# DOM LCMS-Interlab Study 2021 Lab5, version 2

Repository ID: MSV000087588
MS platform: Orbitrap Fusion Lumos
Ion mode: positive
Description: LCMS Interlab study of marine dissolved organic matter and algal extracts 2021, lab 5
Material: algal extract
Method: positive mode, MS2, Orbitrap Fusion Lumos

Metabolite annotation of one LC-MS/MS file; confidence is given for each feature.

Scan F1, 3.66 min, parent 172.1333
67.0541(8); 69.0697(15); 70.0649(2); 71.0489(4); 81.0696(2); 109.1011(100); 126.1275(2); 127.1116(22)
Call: Composition C9H18NO2+; not identified further.
Peaks: m/z 127.1116 C8H15O+; m/z 109.1011 C8H13+; m/z 71.0489 C4H7O+; m/z 69.0697 C5H9+; m/z 67.0541 C5H7+

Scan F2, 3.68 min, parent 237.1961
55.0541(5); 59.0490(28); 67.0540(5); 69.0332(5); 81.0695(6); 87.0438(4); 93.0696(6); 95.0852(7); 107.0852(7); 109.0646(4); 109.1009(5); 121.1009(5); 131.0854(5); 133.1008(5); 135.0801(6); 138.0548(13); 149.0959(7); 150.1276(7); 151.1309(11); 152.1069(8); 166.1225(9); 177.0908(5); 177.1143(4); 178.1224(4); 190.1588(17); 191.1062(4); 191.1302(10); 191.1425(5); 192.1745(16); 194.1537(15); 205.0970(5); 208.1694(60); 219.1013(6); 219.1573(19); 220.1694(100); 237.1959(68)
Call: Tentative composition C14H25N2O+. Another ion of the same compound would help confirm this.
Peaks: m/z 237.1959 C14H25N2O+ precursor; m/z 220.1694 C14H22NO+; m/z 208.1694 C13H22NO+; m/z 194.1537 C12H20NO+; m/z 192.1745 C13H22N+; m/z 191.1425 C13H19O+; m/z 190.1588 C13H20N+; m/z 166.1225 C10H16NO+; m/z 152.1069 C9H14NO+; m/z 150.1276 C10H16N+; m/z 149.0959 C10H13O+; m/z 135.0801 C9H11O+; m/z 133.1008 C10H13+; m/z 121.1009 C9H13+; m/z 109.1009 C8H13+; m/z 109.0646 C7H9O+; m/z 107.0852 C8H11+; m/z 95.0852 C7H11+; m/z 93.0696 C7H9+; m/z 81.0695 C6H9+; m/z 69.0332 C4H5O+; m/z 67.0540 C5H7+; m/z 59.0490 C3H7O+; m/z 55.0541 C4H7+

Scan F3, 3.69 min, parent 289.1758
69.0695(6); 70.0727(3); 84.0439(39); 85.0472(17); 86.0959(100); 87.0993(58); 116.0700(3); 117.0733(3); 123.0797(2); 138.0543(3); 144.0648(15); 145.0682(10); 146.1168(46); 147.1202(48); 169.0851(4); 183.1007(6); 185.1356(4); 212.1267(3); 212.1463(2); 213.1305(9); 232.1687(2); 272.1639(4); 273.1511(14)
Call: Likely formula C13H24N2O5 ([M+H]+, ion C13H25N2O5+). Likely class: Carboxylic acids and derivatives.
Peaks: m/z 183.1007 C10H15O3+; m/z 169.0851 C9H13O3+; m/z 146.1168 C7H16NO2+; m/z 144.0648 C6H10NO3+; m/z 86.0959 C5H12N+; m/z 84.0439 C4H6NO+; m/z 69.0695 C5H9+

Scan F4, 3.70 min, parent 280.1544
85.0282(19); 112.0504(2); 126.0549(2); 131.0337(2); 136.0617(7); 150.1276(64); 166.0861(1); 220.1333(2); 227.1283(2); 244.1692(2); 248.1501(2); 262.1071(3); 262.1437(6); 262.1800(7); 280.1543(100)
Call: Composition C15H22NO4+; not identified further.
Peaks: m/z 280.1543 C15H22NO4+ precursor; m/z 262.1437 C15H20NO3+; m/z 150.1276 C10H16N+; m/z 85.0282 C4H5O2+

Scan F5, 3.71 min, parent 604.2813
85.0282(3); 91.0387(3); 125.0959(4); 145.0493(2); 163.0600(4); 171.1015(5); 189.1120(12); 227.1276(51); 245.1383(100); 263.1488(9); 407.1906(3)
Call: Likely formula C24H42O16 ([M+NH4]+, ion C24H46NO16+).
Peaks: m/z 263.1488 C12H23O6+; m/z 245.1383 C12H21O5+; m/z 227.1276 C12H19O4+; m/z 189.1120 C9H17O4+; m/z 171.1015 C9H15O3+; m/z 125.0959 C8H13O+

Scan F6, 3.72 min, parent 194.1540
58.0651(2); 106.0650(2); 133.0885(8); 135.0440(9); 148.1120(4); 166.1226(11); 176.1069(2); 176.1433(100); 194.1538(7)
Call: Likely formula C12H19NO ([M+H]+, ion C12H20NO+).
Possible structures for C12H19NO [M+H]+ (probability): Etafedrine, CCN(C)C(C)C(O)c1ccccc1 (0.29); 2-(methylamino)-1-(4-propan-2-ylphenyl)ethanol, CNCC(O)c1ccc(C(C)C)cc1 (0.06); 2-(butylamino)-1-phenylethanol, CCCCNCC(O)c1ccccc1 (0.03); other (0.62)
Peaks: m/z 194.1538 C12H20NO+ precursor; m/z 176.1433 C12H18N+; m/z 166.1226 C10H16NO+

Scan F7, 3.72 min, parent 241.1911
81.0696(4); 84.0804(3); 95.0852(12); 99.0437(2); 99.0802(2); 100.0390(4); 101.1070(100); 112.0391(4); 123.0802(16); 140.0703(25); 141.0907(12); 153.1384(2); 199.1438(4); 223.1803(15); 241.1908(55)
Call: Composition C13H25N2O2+; not identified further.
Peaks: m/z 241.1908 C13H25N2O2+ precursor; m/z 223.1803 C13H23N2O+; m/z 199.1438 C10H19N2O2+; m/z 141.0907 C8H13O2+; m/z 140.0703 C7H10NO2+; m/z 123.0802 C8H11O+; m/z 101.1070 C5H13N2+; m/z 95.0852 C7H11+; m/z 81.0696 C6H9+

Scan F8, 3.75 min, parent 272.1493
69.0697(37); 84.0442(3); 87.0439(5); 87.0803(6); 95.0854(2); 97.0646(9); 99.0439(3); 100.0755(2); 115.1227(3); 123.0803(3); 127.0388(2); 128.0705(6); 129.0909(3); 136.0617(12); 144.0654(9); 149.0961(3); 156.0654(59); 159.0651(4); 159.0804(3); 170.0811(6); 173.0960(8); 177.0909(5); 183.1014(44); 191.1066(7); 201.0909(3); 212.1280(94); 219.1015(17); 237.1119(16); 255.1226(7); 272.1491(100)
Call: Tentative composition C13H22NO5+. Likely class: Carboxylic acids and derivatives.
Peaks: m/z 272.1491 C13H22NO5+ precursor; m/z 255.1226 C13H19O5+; m/z 237.1119 C13H17O4+; m/z 219.1015 C13H15O3+; m/z 212.1280 C11H18NO3+; m/z 191.1066 C12H15O2+; m/z 183.1014 C10H15O3+; m/z 177.0909 C11H13O2+; m/z 173.0960 C12H13O+; m/z 170.0811 C8H12NO3+; m/z 156.0654 C7H10NO3+; m/z 144.0654 C6H10NO3+; m/z 128.0705 C6H10NO2+; m/z 97.0646 C6H9O+; m/z 87.0803 C5H11O+; m/z 87.0439 C4H7O2+; m/z 69.0697 C5H9+

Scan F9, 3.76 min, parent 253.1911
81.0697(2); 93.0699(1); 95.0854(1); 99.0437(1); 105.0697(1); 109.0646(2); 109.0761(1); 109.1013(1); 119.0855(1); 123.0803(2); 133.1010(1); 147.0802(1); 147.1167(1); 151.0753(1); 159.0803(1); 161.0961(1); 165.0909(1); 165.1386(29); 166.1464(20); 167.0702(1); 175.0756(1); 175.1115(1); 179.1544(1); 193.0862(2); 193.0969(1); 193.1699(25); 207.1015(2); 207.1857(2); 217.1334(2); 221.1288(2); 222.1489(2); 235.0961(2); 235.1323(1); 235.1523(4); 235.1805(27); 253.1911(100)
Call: Tentative composition C14H25N2O2+.
Peaks: m/z 253.1911 C14H25N2O2+ precursor; m/z 235.1805 C14H23N2O+; m/z 222.1489 C13H20NO2+; m/z 207.1857 C13H23N2+; m/z 193.1699 C12H21N2+; m/z 179.1544 C11H19N2+; m/z 175.1115 C12H15O+; m/z 165.1386 C10H17N2+; m/z 165.0909 C10H13O2+; m/z 161.0961 C11H13O+; m/z 151.0753 C9H11O2+; m/z 147.1167 C11H15+; m/z 133.1010 C10H13+; m/z 123.0803 C8H11O+; m/z 119.0855 C9H11+; m/z 109.1013 C8H13+; m/z 109.0761 C6H9N2+; m/z 109.0646 C7H9O+; m/z 105.0697 C8H9+; m/z 99.0437 C5H7O2+; m/z 95.0854 C7H11+; m/z 93.0699 C7H9+; m/z 81.0697 C6H9+

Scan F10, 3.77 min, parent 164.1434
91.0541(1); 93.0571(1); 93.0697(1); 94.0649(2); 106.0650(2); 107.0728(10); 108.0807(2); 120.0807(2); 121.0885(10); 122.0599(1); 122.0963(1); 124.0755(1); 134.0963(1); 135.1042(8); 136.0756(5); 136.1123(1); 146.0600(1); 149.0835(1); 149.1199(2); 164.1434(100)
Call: Likely formula C11H17N ([M+H]+, ion C11H18N+). Likely class: Pyridines and derivatives.
Possible structures for C11H17N [M+H]+ (probability): 2-butyl-5-ethylpyridine, CCCCc1ccc(CC)cn1 (0.45); CCCCc1cncc(CC)c1 (in silico) (0.04); other (0.51)
Peaks: m/z 164.1434 C11H18N+ precursor; m/z 149.1199 C10H15N+•; m/z 136.1123 C9H14N+; m/z 135.1042 C9H13N+•; m/z 134.0963 C9H12N+; m/z 122.0963 C8H12N+; m/z 121.0885 C8H11N+•; m/z 120.0807 C8H10N+; m/z 108.0807 C7H10N+; m/z 107.0728 C7H9N+•; m/z 106.0650 C7H8N+; m/z 94.0649 C6H8N+; m/z 93.0697 C7H9+; m/z 91.0541 C7H7+

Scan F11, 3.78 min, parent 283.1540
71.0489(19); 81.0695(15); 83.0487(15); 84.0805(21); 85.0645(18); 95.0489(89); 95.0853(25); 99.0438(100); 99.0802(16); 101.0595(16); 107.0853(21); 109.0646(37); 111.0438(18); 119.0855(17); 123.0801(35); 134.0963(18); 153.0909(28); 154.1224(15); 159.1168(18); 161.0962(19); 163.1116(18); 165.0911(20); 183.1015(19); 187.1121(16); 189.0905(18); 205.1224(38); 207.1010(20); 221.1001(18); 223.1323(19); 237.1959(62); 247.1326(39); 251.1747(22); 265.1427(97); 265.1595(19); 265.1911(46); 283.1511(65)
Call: C15H23O5+ fits the precursor and fragments; [M+H]+ of C15H22O5. Structure not assigned.
Peaks: m/z 283.1511 C15H23O5+ precursor; m/z 265.1427 C15H21O4+; m/z 247.1326 C15H19O3+; m/z 223.1323 C13H19O3+; m/z 207.1010 C12H15O3+; m/z 205.1224 C13H17O2+; m/z 189.0905 C12H13O2+; m/z 187.1121 C13H15O+; m/z 183.1015 C10H15O3+; m/z 165.0911 C10H13O2+; m/z 163.1116 C11H15O+; m/z 161.0962 C11H13O+; m/z 159.1168 C12H15+; m/z 153.0909 C9H13O2+; m/z 123.0801 C8H11O+; m/z 119.0855 C9H11+; m/z 111.0438 C6H7O2+; m/z 109.0646 C7H9O+; m/z 107.0853 C8H11+; m/z 101.0595 C5H9O2+; m/z 99.0802 C6H11O+; m/z 99.0438 C5H7O2+; m/z 95.0853 C7H11+; m/z 95.0489 C6H7O+; m/z 85.0645 C5H9O+; m/z 83.0487 C5H7O+; m/z 81.0695 C6H9+; m/z 71.0489 C4H7O+

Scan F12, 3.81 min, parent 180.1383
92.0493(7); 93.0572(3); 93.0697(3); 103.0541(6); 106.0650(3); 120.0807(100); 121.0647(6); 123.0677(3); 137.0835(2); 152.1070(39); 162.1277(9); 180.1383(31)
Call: Composition C11H18NO+; not identified further.
Peaks: m/z 180.1383 C11H18NO+ precursor; m/z 162.1277 C11H16N+; m/z 152.1070 C9H14NO+; m/z 121.0647 C8H9O+; m/z 120.0807 C8H10N+; m/z 103.0541 C8H7+; m/z 92.0493 C6H6N+

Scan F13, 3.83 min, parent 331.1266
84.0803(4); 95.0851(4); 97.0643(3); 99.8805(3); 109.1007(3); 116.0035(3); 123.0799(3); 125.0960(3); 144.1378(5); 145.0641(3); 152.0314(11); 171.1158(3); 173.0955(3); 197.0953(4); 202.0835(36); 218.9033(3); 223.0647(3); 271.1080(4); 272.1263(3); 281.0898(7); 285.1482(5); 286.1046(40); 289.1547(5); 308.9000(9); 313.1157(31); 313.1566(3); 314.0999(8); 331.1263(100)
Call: Likely formula C15H20N2O5 ([M+Na]+, ion C15H20N2NaO5+). Likely class: Carboxylic acids and derivatives.
Possible structures for C15H20N2O5 [M+Na]+ (probability): COC(=O)C(Cc1ccccc1)NC(=O)CCC(N)C(=O)O (in silico) (0.10); NC(CCC(=O)NC(CCc1ccccc1)C(=O)O)C(=O)O (0.08); other (0.82)
Peaks: m/z 331.1263 C15H20N2NaO5+ precursor; m/z 314.0999 C15H17NNaO5+; m/z 313.1157 C15H18N2NaO4+; m/z 286.1046 C14H17NNaO4+; m/z 271.1080 C15H15N2O3+; m/z 202.0835 C10H13NNaO2+; m/z 197.0953 C14H13O+; m/z 173.0955 C12H13O+; m/z 171.1158 C13H15+; m/z 152.0314 C5H7NNaO3+; m/z 145.0641 C10H9O+; m/z 125.0960 C8H13O+; m/z 123.0799 C8H11O+; m/z 109.1007 C8H13+; m/z 97.0643 C6H9O+; m/z 95.0851 C7H11+; m/z 84.0803 C5H10N+

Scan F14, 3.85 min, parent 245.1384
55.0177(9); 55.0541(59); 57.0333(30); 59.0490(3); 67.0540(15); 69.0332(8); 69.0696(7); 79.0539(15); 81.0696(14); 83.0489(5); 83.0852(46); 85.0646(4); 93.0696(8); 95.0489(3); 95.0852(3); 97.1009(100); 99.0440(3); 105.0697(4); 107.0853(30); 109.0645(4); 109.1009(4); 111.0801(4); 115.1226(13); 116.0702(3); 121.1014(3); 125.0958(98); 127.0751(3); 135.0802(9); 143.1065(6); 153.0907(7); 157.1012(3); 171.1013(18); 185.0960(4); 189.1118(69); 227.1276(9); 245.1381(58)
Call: Composition C12H21O5+; not identified further.
Peaks: m/z 245.1381 C12H21O5+ precursor; m/z 227.1276 C12H19O4+; m/z 189.1118 C9H17O4+; m/z 171.1013 C9H15O3+; m/z 153.0907 C9H13O2+; m/z 143.1065 C8H15O2+; m/z 135.0802 C9H11O+; m/z 125.0958 C8H13O+; m/z 109.0645 C7H9O+; m/z 107.0853 C8H11+; m/z 97.1009 C7H13+; m/z 93.0696 C7H9+; m/z 83.0852 C6H11+; m/z 83.0489 C5H7O+; m/z 81.0696 C6H9+; m/z 79.0539 C6H7+; m/z 69.0696 C5H9+; m/z 69.0332 C4H5O+; m/z 67.0540 C5H7+; m/z 57.0333 C3H5O+; m/z 55.0541 C4H7+; m/z 55.0177 C3H3O+

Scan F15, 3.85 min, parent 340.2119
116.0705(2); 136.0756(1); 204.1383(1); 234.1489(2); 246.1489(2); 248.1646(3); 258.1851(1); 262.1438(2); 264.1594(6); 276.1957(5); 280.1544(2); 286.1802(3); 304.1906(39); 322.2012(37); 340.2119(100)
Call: Likely formula C18H29NO5 ([M+H]+, ion C18H30NO5+).
Peaks: m/z 340.2119 C18H30NO5+ precursor; m/z 322.2012 C18H28NO4+; m/z 304.1906 C18H26NO3+; m/z 286.1802 C18H24NO2+; m/z 280.1544 C15H22NO4+; m/z 276.1957 C17H26NO2+; m/z 264.1594 C15H22NO3+; m/z 262.1438 C15H20NO3+; m/z 248.1646 C15H22NO2+; m/z 246.1489 C15H20NO2+; m/z 234.1489 C14H20NO2+; m/z 116.0705 C5H10NO2+

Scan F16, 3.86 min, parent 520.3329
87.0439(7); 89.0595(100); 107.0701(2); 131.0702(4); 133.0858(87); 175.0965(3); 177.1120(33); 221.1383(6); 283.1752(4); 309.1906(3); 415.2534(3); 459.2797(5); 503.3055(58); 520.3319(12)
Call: Level 3: C22H46O12 | [M+NH4]+ | undecaethylene glycol or isomer | OCCOCCOCCOCCOCCOCCOCCOCCOCCOCCOCCO. Class: Organic oxygen compounds / Organooxygen compounds.
Peaks: m/z 520.3319 C22H50NO12+ precursor; m/z 503.3055 C22H47O12+; m/z 221.1383 C10H21O5+; m/z 177.1120 C8H17O4+; m/z 175.0965 C8H15O4+; m/z 133.0858 C6H13O3+; m/z 131.0702 C6H11O3+; m/z 89.0595 C4H9O2+; m/z 87.0439 C4H7O2+

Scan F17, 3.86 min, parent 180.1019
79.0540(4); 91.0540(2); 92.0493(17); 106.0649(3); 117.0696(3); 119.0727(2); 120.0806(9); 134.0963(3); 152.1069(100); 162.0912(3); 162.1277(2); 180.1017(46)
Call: Putatively fusaric acid (C10H13NO2, [M+H]+): c1(C(=O)O)ccc(CCCC)cn1.
Peaks: m/z 180.1017 C10H14NO2+ precursor; m/z 152.1069 C9H14NO+; m/z 134.0963 C9H12N+; m/z 117.0696 C9H9+; m/z 106.0649 C7H8N+; m/z 92.0493 C6H6N+; m/z 91.0540 C7H7+; m/z 79.0540 C6H7+

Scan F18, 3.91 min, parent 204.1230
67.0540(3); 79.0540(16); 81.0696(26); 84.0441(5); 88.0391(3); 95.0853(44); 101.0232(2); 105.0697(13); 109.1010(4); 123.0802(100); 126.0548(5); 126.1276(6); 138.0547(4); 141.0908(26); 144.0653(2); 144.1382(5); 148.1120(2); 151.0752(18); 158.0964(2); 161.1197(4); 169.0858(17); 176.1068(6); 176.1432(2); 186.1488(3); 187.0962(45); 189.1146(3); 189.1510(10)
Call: Composition C9H18NO4+; not identified further.
Peaks: m/z 187.0962 C9H15O4+; m/z 169.0858 C9H13O3+; m/z 151.0752 C9H11O2+; m/z 141.0908 C8H13O2+; m/z 123.0802 C8H11O+; m/z 105.0697 C8H9+; m/z 95.0853 C7H11+; m/z 81.0696 C6H9+; m/z 79.0540 C6H7+
